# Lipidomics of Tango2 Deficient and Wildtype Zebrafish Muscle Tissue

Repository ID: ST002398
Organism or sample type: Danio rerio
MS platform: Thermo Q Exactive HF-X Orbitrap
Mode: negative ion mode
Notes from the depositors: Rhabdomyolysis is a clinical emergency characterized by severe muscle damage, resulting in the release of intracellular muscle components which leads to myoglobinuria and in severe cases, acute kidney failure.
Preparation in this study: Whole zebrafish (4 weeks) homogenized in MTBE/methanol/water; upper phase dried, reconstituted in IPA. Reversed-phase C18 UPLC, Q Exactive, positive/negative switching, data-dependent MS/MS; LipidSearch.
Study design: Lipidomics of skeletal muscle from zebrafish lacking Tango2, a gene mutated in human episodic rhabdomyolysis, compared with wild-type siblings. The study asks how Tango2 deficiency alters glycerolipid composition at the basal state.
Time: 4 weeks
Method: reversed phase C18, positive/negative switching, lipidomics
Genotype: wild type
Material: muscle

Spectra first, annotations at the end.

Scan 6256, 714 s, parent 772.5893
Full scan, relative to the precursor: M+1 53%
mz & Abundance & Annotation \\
281.2491 & 100 & C18H33O2- \\
283.2648 & 34 & C18H35O2- \\
78.9581 & 15 &  \\
168.0428 & 12 & C8H8O4-• \\
255.2335 & 9 & C16H31O2- \\
309.2812 & 8 & C20H37O2- \\
60.9410 & 4 &  \\
702.6385 & 4 &  \\
282.2523 & 2 &  \\
224.0698 & 2 &  \\
Scan 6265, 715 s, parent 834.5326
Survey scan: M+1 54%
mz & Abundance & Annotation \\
283.2653 & 100 & C18H35O2- \\
152.9954 & 43 &  \\
78.9581 & 32 &  \\
255.2339 & 29 & C16H31O2- \\
419.2596 & 19 &  \\
281.2503 & 13 & C18H33O2- \\
61.9874 & 10 &  \\
437.2667 & 9 &  \\
311.2955 & 8 & C20H39O2- \\
282.2513 & 7 &  \\
269.2494 & 7 & C17H33O2- \\
701.5332 & 6 & C43H74O5P- (C3H3NO5 lost) \\
327.2339 & 5 & C22H31O2- \\
60.9449 & 5 &  \\
747.4924 & 5 &  \\
60.9420 & 4 &  \\
59.0127 & 4 &  \\
284.2689 & 4 &  \\
303.2371 & 4 &  \\
106.0262 & 3 &  \\
328.4069 & 3 &  \\
Scan 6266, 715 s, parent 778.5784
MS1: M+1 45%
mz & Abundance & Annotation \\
303.2336 & 100 & C20H31O2- \\
255.2335 & 32 & C16H31O2- \\
331.2643 & 23 & C22H35O2- \\
78.9580 & 15 &  \\
60.9444 & 12 &  \\
259.2446 & 10 & C19H31- \\
492.3482 & 9 & C25H51NO6P- \\
140.0108 & 9 &  \\
59.0128 & 8 &  \\
702.0499 & 8 &  \\
158.8458 & 7 &  \\
196.0382 & 7 & C5H11NO5P- \\
474.3403 & 5 &  \\
295.3026 & 5 & C20H39O- \\
718.7173 & 5 &  \\
329.2513 & 4 & C22H33O2- \\
778.5680 & 4 &  \\
61.9873 & 4 &  \\
226.0689 & 4 &  \\
90.0908 & 4 &  \\
205.1942 & 4 &  \\
Scan 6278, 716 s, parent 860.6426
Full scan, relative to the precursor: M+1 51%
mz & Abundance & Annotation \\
255.2333 & 100 & C16H31O2- \\
337.3108 & 40 &  \\
281.2498 & 26 & C18H33O2- \\
78.9579 & 14 &  \\
309.2802 & 9 & C20H37O2- \\
800.6187 & 9 & C45H87NO8P- (C2H4O2 lost) \\
60.9444 & 8 &  \\
168.0421 & 7 &  \\
311.2950 & 7 &  \\
227.2010 & 6 &  \\
283.2635 & 5 &  \\
836.8221 & 4 &  \\
Scan 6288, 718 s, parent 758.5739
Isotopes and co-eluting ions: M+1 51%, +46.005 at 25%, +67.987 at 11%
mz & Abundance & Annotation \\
281.2491 & 100 & C18H33O2- \\
297.2803 & 17 & C19H37O2- \\
309.2804 & 16 & C20H37O2- \\
164.8357 & 16 &  \\
78.9581 & 14 &  \\
295.2652 & 13 & C19H35O2- \\
168.0426 & 7 &  \\
283.2654 & 6 & C18H35O2- \\
60.9443 & 4 &  \\
140.0113 & 4 &  \\
269.2505 & 3 &  \\
162.8388 & 3 &  \\
267.2324 & 3 &  \\
Scan 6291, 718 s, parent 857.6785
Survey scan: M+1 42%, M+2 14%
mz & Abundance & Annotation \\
78.9581 & 100 &  \\
168.0427 & 85 & C8H8O4-• \\
797.6552 & 47 & C46H90N2O6P- (C2H4O2 lost) \\
89.0237 & 19 &  \\
301.7041 & 13 &  \\
60.9423 & 12 &  \\
60.9457 & 12 &  \\
71.0129 & 11 &  \\
101.0235 & 10 &  \\
436.3798 & 9 & C27H50NO3- \\
701.5851 & 7 &  \\
72.9627 & 6 &  \\
Scan 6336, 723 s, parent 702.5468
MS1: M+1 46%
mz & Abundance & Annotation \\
255.2333 & 100 & C16H31O2- \\
464.3188 & 5 &  \\
78.9581 & 5 &  \\
283.2641 & 4 &  \\
140.0110 & 4 &  \\
446.3065 & 3 &  \\
60.9428 & 3 &  \\
267.2695 & 3 &  \\
281.2508 & 3 &  \\
702.5497 & 2 & precursor \\
Scan 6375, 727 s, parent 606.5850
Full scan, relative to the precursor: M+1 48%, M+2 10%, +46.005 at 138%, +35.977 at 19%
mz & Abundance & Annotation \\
364.3593 & 100 & C24H46NO- \\
606.5846 & 49 & precursor \\
321.3173 & 35 & C22H41O- \\
558.5635 & 18 & C38H72NO- (CH4O2 lost) \\
339.3274 & 13 & C22H43O2- \\
574.5574 & 13 & C38H72NO2- (CH4O lost) \\
380.3562 & 11 & C24H46NO2- \\
223.2068 & 11 & C15H27O- \\
338.3439 & 10 & C22H44NO- \\
337.3483 & 5 & C23H45O- \\
60.9463 & 5 &  \\
284.2587 & 3 &  \\
587.0251 & 3 &  \\
60.9434 & 2 &  \\
79.0445 & 2 &  \\
427.9913 & 2 &  \\
299.7718 & 2 &  \\
Scan 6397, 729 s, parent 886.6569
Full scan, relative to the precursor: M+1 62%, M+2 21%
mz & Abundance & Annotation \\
279.2334 & 100 & C18H31O2- \\
339.3262 & 35 &  \\
281.2490 & 14 & C18H33O2- \\
78.9580 & 9 &  \\
253.2180 & 6 & C16H29O2- \\
168.0430 & 6 & C4H11NO4P- \\
355.2939 & 5 &  \\
701.4893 & 5 &  \\
246.1204 & 4 &  \\
98.0940 & 4 &  \\
Scan 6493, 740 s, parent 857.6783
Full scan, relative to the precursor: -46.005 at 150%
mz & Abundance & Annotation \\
78.9580 & 100 &  \\
168.0427 & 73 & C8H8O4-• \\
797.6541 & 46 &  \\
702.9768 & 13 &  \\
60.9440 & 11 &  \\
60.9468 & 9 &  \\
185.2126 & 6 &  \\
87.9388 & 6 &  \\
307.1530 & 6 &  \\
260.0157 & 6 &  \\
114.1389 & 6 &  \\
98.0004 & 5 &  \\
Scan 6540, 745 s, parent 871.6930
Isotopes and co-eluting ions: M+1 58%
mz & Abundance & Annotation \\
78.9581 & 100 &  \\
168.0427 & 70 & C8H8O4-• \\
811.6729 & 45 & C47H92N2O6P- (C2H4O2 lost) \\
89.0234 & 13 &  \\
60.9456 & 10 &  \\
701.1732 & 8 &  \\
71.0128 & 7 &  \\
543.3355 & 7 &  \\
648.4887 & 7 &  \\
870.0608 & 6 &  \\
119.0343 & 6 &  \\
60.9425 & 6 &  \\
123.8398 & 5 &  \\
64.9325 & 5 &  \\
Scan 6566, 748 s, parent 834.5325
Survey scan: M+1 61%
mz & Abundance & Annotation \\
283.2650 & 100 & C18H35O2- \\
152.9955 & 43 &  \\
78.9581 & 42 &  \\
419.2569 & 20 & C21H40O6P- \\
168.0427 & 11 & C8H8O4-• \\
60.9467 & 10 &  \\
702.5820 & 9 &  \\
774.6475 & 8 &  \\
327.2325 & 8 & C15H36O5P- \\
437.2646 & 7 &  \\
791.2413 & 6 &  \\
281.2491 & 5 & C18H33O2- \\
85.0658 & 5 & C5H9O- \\
Scan 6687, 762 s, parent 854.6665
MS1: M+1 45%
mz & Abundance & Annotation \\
279.2333 & 100 & C18H31O2- \\
281.2490 & 36 & C18H33O2- \\
367.3592 & 35 & C24H47O2- \\
365.3459 & 12 &  \\
78.9581 & 11 &  \\
224.0697 & 6 & C7H15NO5P- \\
168.0428 & 4 &  \\
60.9467 & 4 &  \\
702.0718 & 3 &  \\
60.9436 & 3 &  \\
254.9613 & 2 &  \\
545.5640 & 2 &  \\
615.7288 & 2 &  \\
Scan 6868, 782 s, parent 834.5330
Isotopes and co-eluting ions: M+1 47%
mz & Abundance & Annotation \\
283.2654 & 100 & C18H35O2- \\
152.9956 & 42 & C3H6O5P- \\
78.9582 & 25 &  \\
419.2583 & 22 & C21H40O6P- \\
701.4380 & 11 & C44H62O5P- (C2H15NO5 lost) \\
60.9410 & 11 &  \\
327.2336 & 10 & C22H31O2- \\
60.9441 & 10 &  \\
437.2682 & 9 & C21H42O7P- \\
375.7351 & 7 &  \\
131.8638 & 6 &  \\
201.0473 & 6 &  \\
144.1767 & 6 & C9H22N- \\
Scan 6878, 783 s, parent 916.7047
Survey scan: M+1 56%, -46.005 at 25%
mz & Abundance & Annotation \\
255.2334 & 100 & C16H31O2- \\
393.3733 & 34 &  \\
281.2497 & 34 & C18H33O2- \\
365.3454 & 19 & C24H45O2- \\
856.6796 & 14 &  \\
301.7045 & 13 &  \\
255.2045 & 10 &  \\
701.4442 & 9 &  \\
591.6351 & 7 &  \\
194.2287 & 7 &  \\
168.0424 & 6 &  \\
475.7787 & 6 &  \\
107.1007 & 6 &  \\
Scan 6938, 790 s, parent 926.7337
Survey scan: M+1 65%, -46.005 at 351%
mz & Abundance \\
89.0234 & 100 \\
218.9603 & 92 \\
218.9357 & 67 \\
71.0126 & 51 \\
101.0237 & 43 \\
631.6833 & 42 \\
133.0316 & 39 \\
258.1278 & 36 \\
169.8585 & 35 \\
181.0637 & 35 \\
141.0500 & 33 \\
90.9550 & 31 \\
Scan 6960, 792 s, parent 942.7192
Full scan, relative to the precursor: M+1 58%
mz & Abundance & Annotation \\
279.2336 & 100 & C18H31O2- \\
395.3899 & 33 & C26H51O2- \\
281.2488 & 30 & C18H33O2- \\
393.3752 & 12 & C26H49O2- \\
882.6953 & 8 &  \\
702.0259 & 6 &  \\
78.9583 & 5 &  \\
283.7989 & 5 &  \\
168.0435 & 4 & C4H11NO4P- \\
513.6222 & 4 &  \\
325.7785 & 4 &  \\
726.6216 & 4 & C43H85NO5P- \\
545.2603 & 4 &  \\
Scan 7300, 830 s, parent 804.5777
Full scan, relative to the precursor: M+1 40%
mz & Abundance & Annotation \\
281.2486 & 100 & C18H33O2- \\
255.2333 & 63 & C16H31O2- \\
60.9435 & 26 &  \\
701.4552 & 21 &  \\
651.7115 & 16 &  \\
526.3288 & 14 &  \\
646.0707 & 13 &  \\
145.8668 & 13 &  \\
347.8933 & 12 &  \\

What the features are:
6256 (772.5893): Ion C43H83NO8P-, likely [M-H]- of C43H84NO8P; structure open. Class: Glycerophospholipids. Confidence 0.98.
Ranked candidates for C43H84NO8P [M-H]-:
- PE-NMe2(18:1(11Z)/18:0), CCCCCCC=CCCCCCCCCCC(=O)OCC(COP(=O)(O)OCCN(C)C)OC(=O)CCCCCCCCCCCCCCCCC: 0.07
- CCCCCCCCC=CCCCCCCCC(=O)OC(COC(=O)CCCCCCCCCCCCCCCCC)COP(=O)([O-])OC[N+](C)(C)C: 0.04
- not listed: 0.89
6265 (834.5326): [M-H]- of PS 40:6, C46H78NO10P. Confidence 0.94.
6266 (778.5784): Ion C45H81NO7P-, likely [M-H]- of C45H82NO7P; structure open. Class: Glycerophospholipids. Confidence 0.95.
6278 (860.6426): Lipid: PC 16:0_22:1 (C46H90NO8P, [M+HCOO]-). Double-bond positions are not determined.
6288 (758.5739): [M-H]- of PE 37:1, C42H82NO8P (rule-based lipid annotation). Only the total of carbons and double bonds is known.
6291 (857.6785): sphingomyelin; SM 42:2;O2; C47H93N2O6P; [M+HCOO]-. Sum composition; the individual chains are not resolved.
6336 (702.5468): Ion C39H77NO7P-, likely [M-H]- of C39H78NO7P; structure open. Class: Glycerophospholipids. Confidence 0.98.
6375 (606.5850): Ion formula C39H76NO3-; adduct and structure open. Class: Sphingolipids.
6397 (886.6569): Ion C49H93NO10P-, likely [M+HCOO]- of C48H92NO8P; structure open. Confidence 0.92.
6493 (857.6783): sphingomyelin; SM 42:2;O2; C47H93N2O6P; [M+HCOO]-. Sum composition; the individual chains are not resolved.
6540 (871.6930): sphingomyelin; SM 43:2;O2; C48H95N2O6P; [M+HCOO]-. Sum composition; the individual chains are not resolved.
6566 (834.5325): Ion C46H77NO10P-, likely [M-H]- of C46H78NO10P; structure open. Class: Glycerophospholipids.
6687 (854.6665): Ion C49H93NO8P-, likely [M-H]- of C49H94NO8P; structure open. Class: Glycerophospholipids. Confidence 0.94.
Ranked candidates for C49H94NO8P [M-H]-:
- CCCCCC=CCC=CCCCCCCCC(=O)OCC(COP(=O)(O)OCCN(C)C)OC(=O)CCCCCCCCCCCCCCCCCCCCCCC: 0.19
- CCCCCC=CCC=CCCCCCCCC(=O)OC(COC(=O)CCCCCCCCCCCCCCCCCCCCCCC)COP(=O)(O)OCCN(C)C: 0.19
- not listed: 0.62
6868 (834.5330): Ion C46H77NO10P-, likely [M-H]- of C46H78NO10P; structure open. Class: Glycerophospholipids. Confidence 0.95.
6878 (916.7047): Lipid: PC 16:0_26:1 (C50H98NO8P, [M+HCOO]-). Chain lengths come from the fragments; sn-positions and double-bond positions are open.
6938 (926.7337): Unassigned.
6960 (942.7192): phosphatidylcholine; PC 44:2; C52H100NO8P; [M+HCOO]-.
7300 (804.5777): [M+HCOO]- of PC 34:1, C42H82NO8P. Confidence 0.95.
